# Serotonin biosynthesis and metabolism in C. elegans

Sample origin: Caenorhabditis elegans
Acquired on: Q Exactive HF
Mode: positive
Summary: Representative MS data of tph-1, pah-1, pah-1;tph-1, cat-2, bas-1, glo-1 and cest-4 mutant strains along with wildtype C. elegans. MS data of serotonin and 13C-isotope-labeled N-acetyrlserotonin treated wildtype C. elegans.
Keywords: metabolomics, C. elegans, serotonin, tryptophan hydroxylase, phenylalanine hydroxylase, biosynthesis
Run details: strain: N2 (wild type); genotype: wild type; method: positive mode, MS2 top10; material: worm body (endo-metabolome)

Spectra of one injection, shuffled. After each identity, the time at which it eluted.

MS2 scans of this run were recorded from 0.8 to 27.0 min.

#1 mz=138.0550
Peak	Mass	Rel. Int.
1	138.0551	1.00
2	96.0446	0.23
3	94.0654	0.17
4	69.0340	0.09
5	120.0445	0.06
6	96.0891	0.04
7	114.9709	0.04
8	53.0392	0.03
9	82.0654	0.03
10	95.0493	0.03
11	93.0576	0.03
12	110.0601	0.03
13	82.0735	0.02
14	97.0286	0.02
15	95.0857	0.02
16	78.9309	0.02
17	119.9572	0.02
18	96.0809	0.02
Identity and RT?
Composition C7H8NO2+; not identified further. Observed at 4.8 min.
Peak formulas, by exact mass: 53.0392 C4H5+ (C3H3NO2 lost); 69.0340 C4H5O+ (C3H3NO lost); 82.0654 C5H8N+ (C2O2 lost); 93.0576 C6H7N+•; 94.0654 C6H8N+ (CO2 lost); 95.0493 C6H7O+ (HNCO lost); 96.0446 C5H6NO+ (C2H2O lost); 97.0286 C5H5O2+ (C2H3N lost); 110.0601 C6H8NO+ (CO lost); 120.0445 C7H6NO+ (H2O lost); 138.0551 precursor

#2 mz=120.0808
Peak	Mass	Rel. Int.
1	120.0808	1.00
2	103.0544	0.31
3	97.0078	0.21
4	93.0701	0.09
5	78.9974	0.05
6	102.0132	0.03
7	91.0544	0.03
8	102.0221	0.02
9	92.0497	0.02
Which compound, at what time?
Composition C8H10N+; not identified further. Observed at 3.9 min.
Peak formulas, by exact mass: 91.0544 C7H7+ (CH3N lost); 92.0497 C6H6N+ (C2H4 lost); 93.0701 C7H9+ (HCN lost); 103.0544 C8H7+ (NH3 lost); 120.0808 precursor

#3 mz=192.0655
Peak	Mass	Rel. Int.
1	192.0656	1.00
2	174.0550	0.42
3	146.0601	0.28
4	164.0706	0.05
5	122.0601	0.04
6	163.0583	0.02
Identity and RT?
Composition C10H10NO3+; not identified further. Observed at 4.8 min.
Peak formulas, by exact mass: 122.0601 C7H8NO+ (C3H2O2 lost); 146.0601 C9H8NO+ (CH2O2 lost); 164.0706 C9H10NO2+ (CO lost); 174.0550 C10H8NO2+ (H2O lost); 192.0656 precursor

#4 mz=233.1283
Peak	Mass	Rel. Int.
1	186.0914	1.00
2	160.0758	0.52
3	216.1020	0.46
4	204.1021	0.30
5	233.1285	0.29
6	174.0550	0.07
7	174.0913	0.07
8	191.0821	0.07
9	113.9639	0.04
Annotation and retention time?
Ion C13H17N2O2+, likely [M+H]+ of C13H16N2O2; structure open. Observed at 3.9 min.
Peak formulas, by exact mass: 160.0758 C10H10NO+ (C3H7NO lost); 174.0550 C10H8NO2+ (C3H9N lost); 174.0913 C11H12NO+ (C2H5NO lost); 186.0914 C12H12NO+ (CH5NO lost); 191.0821 C10H11N2O2+ (C3H6 lost); 204.1021 C12H14NO2+ (CH3N lost); 216.1020 C13H14NO2+ (NH3 lost); 233.1285 precursor

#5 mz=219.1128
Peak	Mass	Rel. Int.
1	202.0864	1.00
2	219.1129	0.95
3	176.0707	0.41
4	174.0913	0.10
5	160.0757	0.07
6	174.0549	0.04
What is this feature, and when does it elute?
Ion C12H15N2O2+, likely [M+H]+ of C12H14N2O2; structure open. Observed at 4.8 min.
Peak formulas, by exact mass: 160.0757 C10H10NO+ (C2H5NO lost); 174.0549 C10H8NO2+ (C2H7N lost); 174.0913 C11H12NO+ (CH3NO lost); 176.0707 C10H10NO2+ (C2H5N lost); 202.0864 C12H12NO2+ (NH3 lost); 219.1129 precursor

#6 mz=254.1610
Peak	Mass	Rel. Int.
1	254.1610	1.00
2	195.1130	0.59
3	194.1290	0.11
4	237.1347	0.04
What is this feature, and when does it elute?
Ion C11H20N5O2+, likely [M+H]+ of C11H19N5O2; structure open. Observed at 4.8 min.
Peak formulas, by exact mass: 194.1290 C10H16N3O+ (CH4N2O lost); 195.1130 C10H15N2O2+ (CH5N3 lost); 237.1347 C11H17N4O2+ (NH3 lost); 254.1610 precursor
Ranked candidates for C11H19N5O2 [M+H]+: Verpacamide A, NC(N)=NCCCC1NC(=O)C2CCCN2C1=O, p=0.36; not listed, p=0.64

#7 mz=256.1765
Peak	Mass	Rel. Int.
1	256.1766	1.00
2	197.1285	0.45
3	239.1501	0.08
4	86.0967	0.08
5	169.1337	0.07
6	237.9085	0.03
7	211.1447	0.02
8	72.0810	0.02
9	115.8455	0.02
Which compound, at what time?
Ion C11H22N5O2+, likely [M+H]+ of C11H21N5O2; structure open. Class: Carboxylic acids and derivatives. Observed at 4.9 min.
Peak formulas, by exact mass: 72.0810 C4H10N+ (C7H12N4O2 lost); 86.0967 C5H12N+ (C6H10N4O2 lost); 169.1337 C9H17N2O+ (C2H5N3O lost); 197.1285 C10H17N2O2+ (CH5N3 lost); 239.1501 C11H19N4O2+ (NH3 lost); 256.1766 precursor
Ranked candidates for C11H21N5O2 [M+H]+: CC(C)C1NC(=O)C(CCCNC(=N)N)NC1=O (in silico), p=0.18; not listed, p=0.82

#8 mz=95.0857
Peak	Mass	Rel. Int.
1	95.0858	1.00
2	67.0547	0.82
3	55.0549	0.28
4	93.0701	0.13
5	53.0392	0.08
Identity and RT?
Composition C7H11+; not identified further. Observed at 4.1 min.
Peak formulas, by exact mass: 53.0392 C4H5+ (C3H6 lost); 55.0549 C4H7+ (C3H4 lost); 67.0547 C5H7+ (C2H4 lost); 95.0858 precursor

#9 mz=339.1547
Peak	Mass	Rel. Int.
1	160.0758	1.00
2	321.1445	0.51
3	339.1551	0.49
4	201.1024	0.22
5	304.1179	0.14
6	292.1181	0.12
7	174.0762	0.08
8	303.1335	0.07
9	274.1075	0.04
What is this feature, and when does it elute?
Ion C16H23N2O6+, likely [M+H]+ of C16H22N2O6; structure open. Observed at 4.2 min.
Peak formulas, by exact mass: 160.0758 C10H10NO+ (C6H13NO5 lost); 174.0762 C7H12NO4+ (C9H11NO2 lost); 201.1024 C12H13N2O+ (C4H10O5 lost); 274.1075 C15H16NO4+ (CH7NO2 lost); 292.1181 C15H18NO5+ (CH5NO lost); 303.1335 C16H19N2O4+ (2 H2O lost); 304.1179 C16H18NO5+ (H2O + NH3 lost); 321.1445 C16H21N2O5+ (H2O lost); 339.1551 precursor
Ranked candidates for C16H22N2O6 [M+H]+: Oc1ccc2[nH]cc(CCNCC3(O)OCC(O)C(O)C3O)c2c1, p=0.11; OCC1OC(O)C(NCCc2c[nH]c3ccc(O)cc23)C(O)C1O (in silico), p=0.04; OCC1OC(NCCc2c[nH]c3ccc(O)cc23)C(O)C(O)C1O (in silico), p=0.04; not listed, p=0.81

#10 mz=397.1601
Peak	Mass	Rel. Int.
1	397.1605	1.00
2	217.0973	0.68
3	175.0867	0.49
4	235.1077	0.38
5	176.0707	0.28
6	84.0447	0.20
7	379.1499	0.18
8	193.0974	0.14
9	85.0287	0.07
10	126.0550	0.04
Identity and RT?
Ion C18H25N2O8+, likely [M+H]+ of C18H24N2O8; structure open. Observed at 4.9 min.
Peak formulas, by exact mass: 84.0447 C4H6NO+; 85.0287 C4H5O2+; 126.0550 C6H8NO2+; 175.0867 C10H11N2O+; 176.0707 C10H10NO2+; 193.0974 C10H13N2O2+; 217.0973 C12H13N2O2+ (C6H12O6 lost); 235.1077 C12H15N2O3+ (C6H10O5 lost); 379.1499 C18H23N2O7+ (H2O lost); 397.1605 precursor

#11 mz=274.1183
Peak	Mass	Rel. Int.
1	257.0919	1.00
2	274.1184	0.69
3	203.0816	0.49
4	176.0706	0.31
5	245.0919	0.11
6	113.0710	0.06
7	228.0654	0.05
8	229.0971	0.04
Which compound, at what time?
Ion C14H16N3O3+, likely [M+H]+ of C14H15N3O3; structure open. Observed at 4.9 min.
Peak formulas, by exact mass: 113.0710 C5H9N2O+ (C9H7NO2 lost); 176.0706 C10H10NO2+ (C4H6N2O lost); 203.0816 C11H11N2O2+ (C3H5NO lost); 228.0654 C13H10NO3+ (CH6N2 lost); 229.0971 C13H13N2O2+ (CH3NO lost); 245.0919 C13H13N2O3+ (CH3N lost); 257.0919 C14H13N2O3+ (NH3 lost); 274.1184 precursor

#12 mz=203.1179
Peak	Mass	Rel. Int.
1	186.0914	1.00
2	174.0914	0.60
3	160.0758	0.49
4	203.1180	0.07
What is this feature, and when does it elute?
Ion C12H15N2O+, likely [M+H]+ of C12H14N2O; structure open. Observed at 4.9 min.
Peak formulas, by exact mass: 160.0758 C10H10NO+ (C2H5N lost); 174.0914 C11H12NO+ (CH3N lost); 186.0914 C12H12NO+ (NH3 lost); 203.1180 precursor
Ranked candidates for C12H14N2O [M+H]+: Tetrahydroharmol, CC1NCCc2c1[nH]c1cc(O)ccc21, p=0.35; 1-methyl-2,3,4,9-tetrahydro-1H-pyrido[3,4-b]indol-6-ol, CC1NCCc2c1[nH]c1ccc(O)cc21, p=0.09; 1,2,3,4,5,6-hexahydroazepino[4,5-b]indol-8-ol, Oc1ccc2c3c([nH]c2c1)CCNCC3, p=0.08; 1-methyl-2,3,4,9-tetrahydro-1H-pyrido[3,4-b]indol-5-ol, CC1NCCc2c1[nH]c1cccc(O)c21, p=0.05; not listed, p=0.43
